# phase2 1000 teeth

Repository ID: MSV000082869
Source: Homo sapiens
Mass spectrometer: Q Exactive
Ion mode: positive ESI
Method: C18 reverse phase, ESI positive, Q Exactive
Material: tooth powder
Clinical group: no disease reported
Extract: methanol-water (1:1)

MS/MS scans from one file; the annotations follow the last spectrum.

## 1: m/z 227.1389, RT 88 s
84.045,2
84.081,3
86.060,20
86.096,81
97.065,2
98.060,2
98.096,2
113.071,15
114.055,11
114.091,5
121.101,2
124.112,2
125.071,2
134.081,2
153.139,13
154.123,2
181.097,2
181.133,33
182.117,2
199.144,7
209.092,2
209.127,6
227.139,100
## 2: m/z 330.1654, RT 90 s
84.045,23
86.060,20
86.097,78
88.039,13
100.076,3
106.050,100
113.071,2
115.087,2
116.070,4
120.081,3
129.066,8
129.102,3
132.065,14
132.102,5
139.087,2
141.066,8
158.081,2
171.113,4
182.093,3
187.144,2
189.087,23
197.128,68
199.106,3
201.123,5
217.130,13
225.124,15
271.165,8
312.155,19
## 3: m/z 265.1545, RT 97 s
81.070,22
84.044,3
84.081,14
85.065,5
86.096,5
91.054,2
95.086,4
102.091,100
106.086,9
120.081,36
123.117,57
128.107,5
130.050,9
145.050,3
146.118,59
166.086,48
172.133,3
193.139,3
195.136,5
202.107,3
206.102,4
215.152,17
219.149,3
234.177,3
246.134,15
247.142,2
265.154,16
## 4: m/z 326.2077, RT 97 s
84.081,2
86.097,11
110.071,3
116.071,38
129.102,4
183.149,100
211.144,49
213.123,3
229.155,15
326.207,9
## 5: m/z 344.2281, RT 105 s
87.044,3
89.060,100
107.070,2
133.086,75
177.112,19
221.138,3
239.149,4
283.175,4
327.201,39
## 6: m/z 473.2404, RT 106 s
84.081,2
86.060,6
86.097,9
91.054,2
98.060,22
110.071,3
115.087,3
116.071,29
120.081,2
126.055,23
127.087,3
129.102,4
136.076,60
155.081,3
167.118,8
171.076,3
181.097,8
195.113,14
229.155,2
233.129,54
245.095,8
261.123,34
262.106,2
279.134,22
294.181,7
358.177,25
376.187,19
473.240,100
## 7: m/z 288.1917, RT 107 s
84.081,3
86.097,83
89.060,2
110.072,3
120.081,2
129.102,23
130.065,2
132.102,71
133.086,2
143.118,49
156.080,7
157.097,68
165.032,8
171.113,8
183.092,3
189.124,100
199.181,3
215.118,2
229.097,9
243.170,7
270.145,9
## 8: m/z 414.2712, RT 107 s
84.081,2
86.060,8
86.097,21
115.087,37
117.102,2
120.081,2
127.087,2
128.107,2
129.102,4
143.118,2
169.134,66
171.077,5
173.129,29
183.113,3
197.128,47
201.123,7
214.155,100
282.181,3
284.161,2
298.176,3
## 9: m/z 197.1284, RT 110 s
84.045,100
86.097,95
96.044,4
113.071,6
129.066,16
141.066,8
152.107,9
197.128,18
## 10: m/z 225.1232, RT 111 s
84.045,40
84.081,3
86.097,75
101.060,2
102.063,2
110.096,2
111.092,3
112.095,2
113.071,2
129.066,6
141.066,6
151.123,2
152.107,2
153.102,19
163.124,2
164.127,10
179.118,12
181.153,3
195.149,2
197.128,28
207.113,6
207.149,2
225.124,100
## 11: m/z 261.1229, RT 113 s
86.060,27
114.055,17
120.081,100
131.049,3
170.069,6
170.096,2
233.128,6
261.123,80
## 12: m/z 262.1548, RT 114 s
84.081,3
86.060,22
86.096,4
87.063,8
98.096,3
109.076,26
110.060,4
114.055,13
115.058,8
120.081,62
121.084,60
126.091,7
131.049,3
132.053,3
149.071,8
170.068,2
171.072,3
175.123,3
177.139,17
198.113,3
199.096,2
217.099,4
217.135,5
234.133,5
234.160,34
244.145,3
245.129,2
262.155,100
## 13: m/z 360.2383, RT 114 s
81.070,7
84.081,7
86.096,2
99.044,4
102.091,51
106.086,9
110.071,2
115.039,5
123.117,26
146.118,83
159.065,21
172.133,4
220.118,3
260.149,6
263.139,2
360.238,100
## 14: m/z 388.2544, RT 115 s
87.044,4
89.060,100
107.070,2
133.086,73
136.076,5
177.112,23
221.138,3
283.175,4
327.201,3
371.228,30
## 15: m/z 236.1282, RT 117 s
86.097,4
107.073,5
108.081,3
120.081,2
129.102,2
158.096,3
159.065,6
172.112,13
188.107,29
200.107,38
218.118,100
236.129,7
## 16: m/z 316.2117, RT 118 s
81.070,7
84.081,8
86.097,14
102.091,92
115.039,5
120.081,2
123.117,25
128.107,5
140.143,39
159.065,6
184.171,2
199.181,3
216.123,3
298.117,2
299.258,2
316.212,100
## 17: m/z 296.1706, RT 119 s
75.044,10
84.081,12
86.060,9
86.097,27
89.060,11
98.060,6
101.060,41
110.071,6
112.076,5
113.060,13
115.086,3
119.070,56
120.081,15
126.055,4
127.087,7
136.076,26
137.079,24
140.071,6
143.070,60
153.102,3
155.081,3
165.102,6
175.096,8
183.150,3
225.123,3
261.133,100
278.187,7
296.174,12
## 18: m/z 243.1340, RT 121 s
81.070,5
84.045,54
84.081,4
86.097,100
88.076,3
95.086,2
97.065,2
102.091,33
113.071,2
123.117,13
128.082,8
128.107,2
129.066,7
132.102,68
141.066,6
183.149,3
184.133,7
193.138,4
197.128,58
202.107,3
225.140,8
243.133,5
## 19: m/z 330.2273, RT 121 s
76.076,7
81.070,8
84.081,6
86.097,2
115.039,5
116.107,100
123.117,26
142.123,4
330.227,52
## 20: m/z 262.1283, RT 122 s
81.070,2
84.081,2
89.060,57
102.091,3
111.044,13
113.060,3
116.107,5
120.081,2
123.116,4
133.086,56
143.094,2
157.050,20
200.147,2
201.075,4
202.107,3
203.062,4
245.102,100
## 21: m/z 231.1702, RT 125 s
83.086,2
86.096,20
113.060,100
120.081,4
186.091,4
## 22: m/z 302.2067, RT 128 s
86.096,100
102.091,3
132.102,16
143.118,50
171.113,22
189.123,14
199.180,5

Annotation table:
1 (227.1389): Ion C11H19N2O3+, likely [M+H]+ of C11H18N2O3; structure open. Class: Carboxylic acids and derivatives. Confidence 0.96.
Structure candidates for C11H18N2O3 [M+H]+, most likely first: CC(C)CC1NC(=O)C2C(O)CCN2C1=O, p=27%; cyclo(L-Leu-L-4-Hyp), CC(C)CC1NC(=O)C2CC(O)CN2C1=O, p=12%; cyclo(2-Hydroxy-Pro-Leu), CC(C)CC1NC(=O)C2(O)CCCN2C1=O, p=9%; CCC(C)C1NC(=O)C2C(O)CCN2C1=O, p=6%; CC(C)CC1N=C(O)C2CCC(O)N2C1=O, p=6%; none of these, p=40%
Peak formulas, by exact mass: 86.060: C4H8NO+ loss of C7H11NO2; 86.096: C5H12N+ loss of C6H7NO3; 113.071: C5H9N2O+ loss of C6H10O2; 114.055: C5H8NO2+ loss of C6H11NO; 114.091: C6H12NO+ loss of C5H7NO2; 153.139: C9H17N2+ loss of C2H2O3; 181.133: C10H17N2O+ loss of CH2O2; 199.144: C10H19N2O2+ loss of CO; 209.127: C11H17N2O2+ loss of H2O; 227.139: C11H19N2O3+ precursor
2 (330.1654): Composition C14H24N3O6+; not identified further.
Peak formulas, by exact mass: 84.045: C4H6NO+; 86.060: C4H8NO+; 86.097: C5H12N+; 88.039: C3H6NO2+; 106.050: C3H8NO3+; 116.070: C5H10NO2+; 129.066: C5H9N2O2+; 132.065: C5H10NO3+ loss of C9H14N2O3; 132.102: C6H14NO2+ loss of C8H10N2O4; 141.066: C6H9N2O2+ loss of C8H15NO4; 171.113: C8H15N2O2+ loss of C6H9NO4; 189.087: C7H13N2O4+ loss of C7H11NO2; 197.128: C10H17N2O2+ loss of C4H7NO4; 201.123: C9H17N2O3+ loss of C5H7NO3; 225.124: C11H17N2O3+ loss of C3H7NO3; 271.165: C13H23N2O4+ loss of CHNO2; 312.155: C14H22N3O5+ loss of H2O
3 (265.1545): Composition C14H21N2O3+; not identified further. Class: Carboxylic acids and derivatives.
Peak formulas, by exact mass: 81.070: C6H9+ loss of C8H12N2O3; 84.081: C5H10N+ loss of C9H11NO3; 85.065: C5H9O+ loss of C9H12N2O2; 86.096: C5H12N+ loss of C9H9NO3; 95.086: C7H11+ loss of C7H10N2O3; 102.091: C5H12NO+ loss of C9H9NO2; 106.086: C4H12NO2+ loss of C10H9NO; 120.081: C8H10N+ loss of C6H11NO3; 123.117: C9H15+ loss of C5H6N2O3; 128.107: C7H14NO+ loss of C7H7NO2; 130.050: C5H8NO3+ loss of C9H13N; 146.118: C7H16NO2+ loss of C7H5NO; 166.086: C9H12NO2+ loss of C5H9NO; 265.154: C14H21N2O3+ precursor
4 (326.2077): Ion C16H28N3O4+, likely [M+H]+ of C16H27N3O4; structure open. Confidence 1.00.
Structure candidates for C16H27N3O4 [M+H]+, most likely first: Pro-Ile-Pro, CCC(C)C(NC(=O)C1CCCN1)C(=O)N1CCCC1C(=O)O, p=47%; Pro-Leu-Pro, CC(C)CC(NC(=O)C1CCCN1)C(=O)N1CCCC1C(=O)O, p=14%; none of these, p=39%
Peak formulas, by exact mass: 86.097: C5H12N+; 116.071: C5H10NO2+; 129.102: C6H13N2O+ loss of C10H15NO3; 183.149: C10H19N2O+ loss of C6H9NO3; 211.144: C11H19N2O2+ loss of C5H9NO2; 229.155: C11H21N2O3+ loss of C5H7NO; 326.207: C16H28N3O4+ precursor
5 (344.2281): [M+NH4]+ of C14H30O8: heptaethylene glycol, OCCOCCOCCOCCOCCOCCOCCO. Class: Organooxygen compounds.
Structure candidates for C14H30O8 [M+NH4]+, most likely first: heptaethylene glycol, OCCOCCOCCOCCOCCOCCOCCO, p=96%; none of these, p=4%
Peak formulas, by exact mass: 89.060: C4H9O2+; 133.086: C6H13O3+; 177.112: C8H17O4+ loss of C6H17NO4; 327.201: C14H31O8+ loss of NH3
6 (473.2404): Ion C24H33N4O6+, likely [M+H]+ of C24H32N4O6; structure open. Class: Polypeptides.
Structure candidates for C24H32N4O6 [M+H]+, most likely first: O=C(O)C1CCCN1C(=O)C(Cc1ccc(O)cc1)NC(=O)C1CCCN1C(=O)C1CCCN1 (in silico), p=23%; none of these, p=77%
Peak formulas, by exact mass: 86.060: C4H8NO+; 86.097: C5H12N+; 98.060: C5H8NO+; 110.071: C5H8N3+; 115.087: C5H11N2O+; 116.071: C5H10NO2+; 120.081: C8H10N+; 126.055: C6H8NO2+; 127.087: C6H11N2O+; 129.102: C6H13N2O+; 136.076: C8H10NO+; 155.081: C7H11N2O2+; 167.118: C9H15N2O+; 171.076: C7H11N2O3+; 181.097: C9H13N2O2+; 195.113: C10H15N2O2+; 233.129: C13H17N2O2+; 245.095: C18H13O+; 261.123: C14H17N2O3+; 279.134: C14H19N2O4+ loss of C10H14N2O2; 294.181: C15H24N3O3+ loss of C9H9NO3; 376.187: C19H26N3O5+ loss of C5H7NO; 473.240: C24H33N4O6+ precursor
7 (288.1917): Ion C13H26N3O4+, likely [M+H]+ of C13H25N3O4; structure open. Class: Polypeptides. Confidence 1.00.
Structure candidates for C13H25N3O4 [M+H]+, most likely first: Val-Gly-Leu, CC(C)CC(NC(=O)CNC(=O)C(N)C(C)C)C(=O)O, p=23%; Val-Gly-Ile, CCC(C)C(NC(=O)CNC(=O)C(N)C(C)C)C(=O)O, p=16%; none of these, p=61%
Peak formulas, by exact mass: 86.097: C5H12N+; 129.102: C6H13N2O+ loss of C7H13NO3; 132.102: C6H14NO2+ loss of C7H12N2O2; 143.118: C7H15N2O+ loss of C6H11NO3; 157.097: C7H13N2O2+ loss of C6H13NO2; 171.113: C8H15N2O2+ loss of C5H11NO2; 189.124: C8H17N2O3+ loss of C5H9NO; 243.170: C12H23N2O3+ loss of CH3NO
8 (414.2712): Ion C19H36N5O5+, likely [M+H]+ of C19H35N5O5; structure open. Class: Polypeptides. Confidence 0.95.
Peak formulas, by exact mass: 86.060: C4H8NO+; 86.097: C5H12N+; 115.087: C5H11N2O+; 169.134: C9H17N2O+; 171.077: C7H11N2O3+; 173.129: C8H17N2O2+; 197.128: C10H17N2O2+; 201.123: C9H17N2O3+; 214.155: C10H20N3O2+
9 (197.1284): Composition C10H17N2O2+; not identified further. Class: Carboxylic acids and derivatives. Confidence 0.93.
Peak formulas, by exact mass: 84.045: C4H6NO+ loss of C6H11NO; 86.097: C5H12N+ loss of C5H5NO2; 96.044: C5H6NO+ loss of C5H11NO; 113.071: C5H9N2O+ loss of C5H8O; 129.066: C5H9N2O2+ loss of C5H8; 141.066: C6H9N2O2+ loss of C4H8; 152.107: C9H14NO+ loss of CH3NO; 197.128: C10H17N2O2+ precursor
10 (225.1232): Composition C11H17N2O3+; not identified further. Confidence 1.00.
Structure candidates, most likely first: Pyroglutamylleucine, CC(C)CC(NC(=O)C1CCC(=O)N1)C(=O)O as [M+H-H2O]+, p=14%; CC(C)CC1NC(=O)C(CCC(=O)O)NC1=O as [M+H-H2O]+, p=13%; CC(C)CC1NC(=O)C2CC(=O)CN2C1=O as [M+H]+ (in silico), p=3%; none of these, p=70%
Peak formulas, by exact mass: 84.045: C4H6NO+ loss of C7H11NO2; 86.097: C5H12N+ loss of C6H5NO3; 129.066: C5H9N2O2+ loss of C6H8O; 141.066: C6H9N2O2+ loss of C5H8O; 153.102: C8H13N2O+ loss of C3H4O2; 179.118: C10H15N2O+ loss of CH2O2; 197.128: C10H17N2O2+ loss of CO; 207.113: C11H15N2O2+ loss of H2O; 225.124: C11H17N2O3+ precursor
11 (261.1229): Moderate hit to cyclo(Phe-4-Hyp), O=C1NC(Cc2ccccc2)C(=O)N2CC(O)CC12; C14H16N2O3 as [M+H]+. The formula is firmer than the structure. The spectrum does not separate it from cyclo(-L-Phe-D-6-Hyp) (O=C1C(Cc2ccccc2)NC(=O)C2(O)CCCN12). Compound class: Organic acids and derivatives / Carboxylic acids and derivatives.
Peak formulas, by exact mass: 114.055: C5H8NO2+ loss of C9H9NO; 120.081: C8H10N+ loss of C6H7NO3; 131.049: C9H7O+ loss of C5H10N2O2; 233.128: C13H17N2O2+ loss of CO; 261.123: C14H17N2O3+ precursor
12 (262.1548): Ion C14H20N3O2+, likely [M+H]+ of C14H19N3O2; structure open.
Structure candidates for C14H19N3O2 [M+H]+, most likely first: CC(C)CC1C(=O)NCC(=O)N1Cc1ccccn1, p=6%; 6,6-diethyl-1-(pyridin-2-ylmethyl)piperazine-2,5-dione, CCC1(CC)C(=O)NCC(=O)N1Cc1ccccn1, p=4%; 6-butan-2-yl-1-(pyridin-2-ylmethyl)piperazine-2,5-dione, CCC(C)C1C(=O)NCC(=O)N1Cc1ccccn1, p=3%; none of these, p=87%
Peak formulas, by exact mass: 84.081: C5H10N+ loss of C9H10N2O2; 86.060: C4H8NO+ loss of C10H12N2O; 86.096: C5H12N+ loss of C9H8N2O2; 98.096: C6H12N+ loss of C8H8N2O2; 109.076: C6H9N2+ loss of C8H11NO2; 110.060: C6H8NO+ loss of C8H12N2O; 114.055: C5H8NO2+ loss of C9H12N2; 120.081: C8H10N+ loss of C6H10N2O2; 126.091: C7H12NO+ loss of C7H8N2O; 131.049: C9H7O+ loss of C5H13N3O; 149.071: C8H9N2O+ loss of C6H11NO; 175.123: C11H15N2+ loss of C3H5NO2; 177.139: C11H17N2+ loss of C3H3NO2; 217.135: C13H17N2O+ loss of CH3NO; 234.160: C13H20N3O+ loss of CO; 244.145: C14H18N3O+ loss of H2O; 262.155: C14H20N3O2+ precursor
13 (360.2383): Ion C18H34NO6+, likely [M+H]+ of C18H33NO6; structure open.
Structure candidates for C18H33NO6 [M+H]+, most likely first: COC(=O)CCC(=O)OC1CC(C)(C)N(OCC(C)(C)O)C(C)(C)C1, p=4%; CC(C)(O)CON1C(C)(C)CC(OC(=O)CCCC(=O)O)CC1(C)C, p=3%; CC1(C)CC(O)CC(C)(C)N1CCOCCOC(=O)CCCC(=O)O (in silico), p=3%; none of these, p=90%
Peak formulas, by exact mass: 81.070: C6H9+; 84.081: C5H10N+; 99.044: C5H7O2+; 102.091: C5H12NO+; 106.086: C4H12NO2+; 115.039: C5H7O3+; 123.117: C9H15+; 146.118: C7H16NO2+; 159.065: C7H11O4+; 172.133: C9H18NO2+ loss of C9H16O4; 260.149: C12H22NO5+ loss of C6H12O; 360.238: C18H34NO6+ precursor
14 (388.2544): [M+NH4]+ of C16H34O9: Octaethylene glycol, OCCOCCOCCOCCOCCOCCOCCOCCO. Class: Organooxygen compounds. Confidence 0.91.
Structure candidates for C16H34O9 [M+NH4]+, most likely first: Octaethylene glycol, OCCOCCOCCOCCOCCOCCOCCOCCO, p=91%; none of these, p=9%
Peak formulas, by exact mass: 89.060: C4H9O2+; 133.086: C6H13O3+; 177.112: C8H17O4+; 371.228: C16H35O9+ loss of NH3
15 (236.1282): Ion C13H18NO3+, likely [M+H]+ of C13H17NO3; structure open.
Peak formulas, by exact mass: 172.112: C12H14N+ loss of CH2O2 + H2O; 188.107: C12H14NO+ loss of CH4O2; 200.107: C13H14NO+ loss of 2 H2O; 218.118: C13H16NO2+ loss of H2O; 236.129: C13H18NO3+ precursor
16 (316.2117): Ion C16H30NO5+, likely [M+H]+ of C16H29NO5; structure open. Class: Fatty Acyls.
Structure candidates for C16H29NO5 [M+H]+, most likely first: COC(=O)CCC(=O)OCCN1C(C)(C)CC(O)CC1(C)C, p=50%; C=C(CC(=O)OC)OOCCN1C(C)(C)CC(O)CC1(C)C, p=6%; none of these, p=44%
Peak formulas, by exact mass: 81.070: C6H9+; 84.081: C5H10N+; 86.097: C5H12N+; 102.091: C5H12NO+; 115.039: C5H7O3+; 123.117: C9H15+ loss of C7H15NO5; 128.107: C7H14NO+ loss of C9H16O4; 140.143: C9H18N+ loss of C7H12O5; 159.065: C7H11O4+ loss of C9H19NO; 316.212: C16H30NO5+ precursor
17 (296.1706): Composition C12H26NO7+; not identified further.
Peak formulas, by exact mass: 75.044: C3H7O2+; 89.060: C4H9O2+; 101.060: C5H9O2+ loss of C7H17NO5; 113.060: C6H9O2+ loss of C6H17NO5; 119.070: C5H11O3+ loss of C7H15NO4; 143.070: C7H11O3+ loss of C5H15NO4; 175.096: C8H15O4+ loss of C4H11NO3; 261.133: C12H21O6+ loss of H2O + NH3
18 (243.1340): Composition C11H19N2O4+; not identified further. Class: Carboxylic acids and derivatives. Confidence 1.00.
Structure candidates, most likely first: Pyroglutamylleucine, CC(C)CC(NC(=O)C1CCC(=O)N1)C(=O)O as [M+H]+, p=22%; CC(C)CC1NC(=O)C(CCC(=O)O)NC1=O as [M+H]+, p=11%; Glu-Leu, CC(C)CC(NC(=O)C(N)CCC(=O)O)C(=O)O as [M+H-H2O]+, p=6%; PyroglutamylIsoleucine, CCC(C)C(NC(=O)C1CCC(=O)N1)C(=O)O as [M+H]+, p=4%; none of these, p=57%
Peak formulas, by exact mass: 81.070: C6H9+ loss of C5H10N2O4; 84.045: C4H6NO+ loss of C7H13NO3; 84.081: C5H10N+ loss of C6H9NO4; 86.097: C5H12N+ loss of C6H7NO4; 102.091: C5H12NO+ loss of C6H7NO3; 123.117: C9H15+ loss of C2H4N2O4; 129.066: C5H9N2O2+ loss of C6H10O2; 132.102: C6H14NO2+ loss of C5H5NO2; 141.066: C6H9N2O2+ loss of C5H10O2; 184.133: C10H18NO2+ loss of CHNO2; 197.128: C10H17N2O2+ loss of CH2O2; 243.133: C11H19N2O4+ precursor
19 (330.2273): Ion C17H32NO5+, likely [M+H]+ of C17H31NO5; structure open. Class: Fatty Acyls. Confidence 0.97.
Structure candidates for C17H31NO5 [M+H]+, most likely first: COCCN1C(C)(C)CC(OC(=O)CCCC(=O)O)CC1(C)C (in silico), p=9%; COCCN1C(C)(C)CC(OC(=O)CCC(=O)OC)CC1(C)C (in silico), p=6%; none of these, p=85%
Peak formulas, by exact mass: 76.076: C3H10NO+; 81.070: C6H9+; 84.081: C5H10N+; 115.039: C5H7O3+; 116.107: C6H14NO+; 123.117: C9H15+; 330.227: C17H32NO5+ precursor
20 (262.1283): Composition C11H20NO6+; not identified further. Confidence 0.98.
Peak formulas, by exact mass: 89.060: C4H9O2+ loss of C7H11NO4; 111.044: C6H7O2+ loss of C5H13NO4; 133.086: C6H13O3+ loss of C5H7NO3; 157.050: C7H9O4+ loss of C4H11NO2; 245.102: C11H17O6+ loss of NH3
21 (231.1702): Ion C11H23N2O3+, likely [M+H]+ of C11H22N2O3; structure open. Class: Carboxylic acids and derivatives. Confidence 0.75.
Peak formulas, by exact mass: 86.096: C5H12N+ loss of C6H11NO3; 113.060: C6H9O2+ loss of C5H14N2O; 120.081: C8H10N+ loss of C3H13NO3
22 (302.2067): Ion C14H28N3O4+, likely [M+H]+ of C14H27N3O4; structure open. Confidence 0.98.
Structure candidates for C14H27N3O4 [M+H]+, most likely first: CC(C)CC(N)C(=O)NCC(=O)NC(CC(C)C)C(=O)O, p=13%; Leu-Gly-Ile, CCC(C)C(NC(=O)CNC(=O)C(N)CC(C)C)C(=O)O, p=8%; Ile-Gly-Leu, CCC(C)C(N)C(=O)NCC(=O)NC(CC(C)C)C(=O)O, p=7%; Ile-Gly-Ile, CCC(C)C(N)C(=O)NCC(=O)NC(C(=O)O)C(C)CC, p=5%; none of these, p=67%
Peak formulas, by exact mass: 86.096: C5H12N+; 132.102: C6H14NO2+ loss of C8H14N2O2; 143.118: C7H15N2O+ loss of C7H13NO3; 171.113: C8H15N2O2+ loss of C6H13NO2; 189.123: C8H17N2O3+ loss of C6H11NO; 199.180: C11H23N2O+ loss of C3H5NO3
